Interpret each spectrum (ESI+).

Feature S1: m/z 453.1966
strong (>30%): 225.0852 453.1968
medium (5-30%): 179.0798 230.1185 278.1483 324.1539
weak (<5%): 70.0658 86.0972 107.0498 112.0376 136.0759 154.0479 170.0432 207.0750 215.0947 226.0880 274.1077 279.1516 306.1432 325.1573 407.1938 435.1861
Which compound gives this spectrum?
Likely formula C18H30N4O8 ([M+Na]+, ion C18H30N4NaO8+). RT = 318 s.
Fragment ions: 453.1968 C18H30N4NaO8+ precursor; 435.1861 C18H28N4NaO7+ (H2O lost); 324.1539 C13H23N3NaO5+ (C5H7NO3 lost); 306.1432 C13H21N3NaO4+ (C5H9NO4 lost); 278.1483 C12H21N3NaO3+ (C6H9NO5 lost); 230.1185 C14H16NO2+; 225.0852 C8H14N2NaO4+; 207.0750 C8H12N2NaO3+; 179.0798 C7H12N2NaO2+; 154.0479 C5H9NNaO3+; 112.0376 C3H7NNaO2+; 86.0972 C5H12N+; 70.0658 C4H8N+

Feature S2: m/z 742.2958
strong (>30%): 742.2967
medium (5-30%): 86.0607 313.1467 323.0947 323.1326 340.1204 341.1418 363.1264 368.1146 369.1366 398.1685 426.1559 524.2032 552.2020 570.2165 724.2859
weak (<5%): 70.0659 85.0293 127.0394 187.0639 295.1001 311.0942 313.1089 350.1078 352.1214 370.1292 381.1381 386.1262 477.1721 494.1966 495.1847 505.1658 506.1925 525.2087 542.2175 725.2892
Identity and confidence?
Best formula C42H37F2N7O4 as [M+H]+; not identified further. RT = 319 s.
Fragment ions: 742.2967 C42H38F2N7O4+ precursor; 724.2859 C42H36F2N7O3+ (H2O lost); 570.2165 C34H28N5O4+ (C8H10F2N2 lost); 505.1658 C28H21N6O4+; 386.1262 C21H16N5O3+; 370.1292 C24H16F2N2+•; 369.1366 C22H17N4O2+; 368.1146 C24H14F2N2+•; 350.1078 C15H14F2N5O3+; 340.1204 C20H14N5O+; 311.0942 C19H11N4O+; 127.0394 C6H7O3+; 86.0607 C4H8NO+; 85.0293 C4H5O2+; 70.0659 C4H8N+

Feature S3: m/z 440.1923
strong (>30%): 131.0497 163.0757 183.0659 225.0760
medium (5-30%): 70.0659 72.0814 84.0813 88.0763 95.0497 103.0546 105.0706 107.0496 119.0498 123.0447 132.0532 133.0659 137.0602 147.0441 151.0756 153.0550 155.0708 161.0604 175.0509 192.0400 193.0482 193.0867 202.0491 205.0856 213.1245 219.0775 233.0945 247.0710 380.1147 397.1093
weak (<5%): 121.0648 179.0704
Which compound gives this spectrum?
Composition C21H30NO9+; not identified further. RT = 319 s.
Fragment ions: 247.0710 C9H13NO7+•; 225.0760 C11H13O5+; 193.0867 C11H13O3+; 183.0659 C9H11O4+; 179.0704 C10H11O3+; 163.0757 C10H11O2+; 161.0604 C10H9O2+; 155.0708 C8H11O3+; 153.0550 C8H9O3+; 151.0756 C9H11O2+; 147.0441 C9H7O2+; 137.0602 C8H9O2+; 133.0659 C9H9O+; 131.0497 C9H7O+; 123.0447 C7H7O2+; 121.0648 C8H9O+; 119.0498 C8H7O+; 107.0496 C7H7O+; 105.0706 C8H9+; 103.0546 C8H7+; 95.0497 C6H7O+

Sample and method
Organism: Cyrtopodium glutiniferum
Mass spectrometer: Q Exactive Plus
Preparation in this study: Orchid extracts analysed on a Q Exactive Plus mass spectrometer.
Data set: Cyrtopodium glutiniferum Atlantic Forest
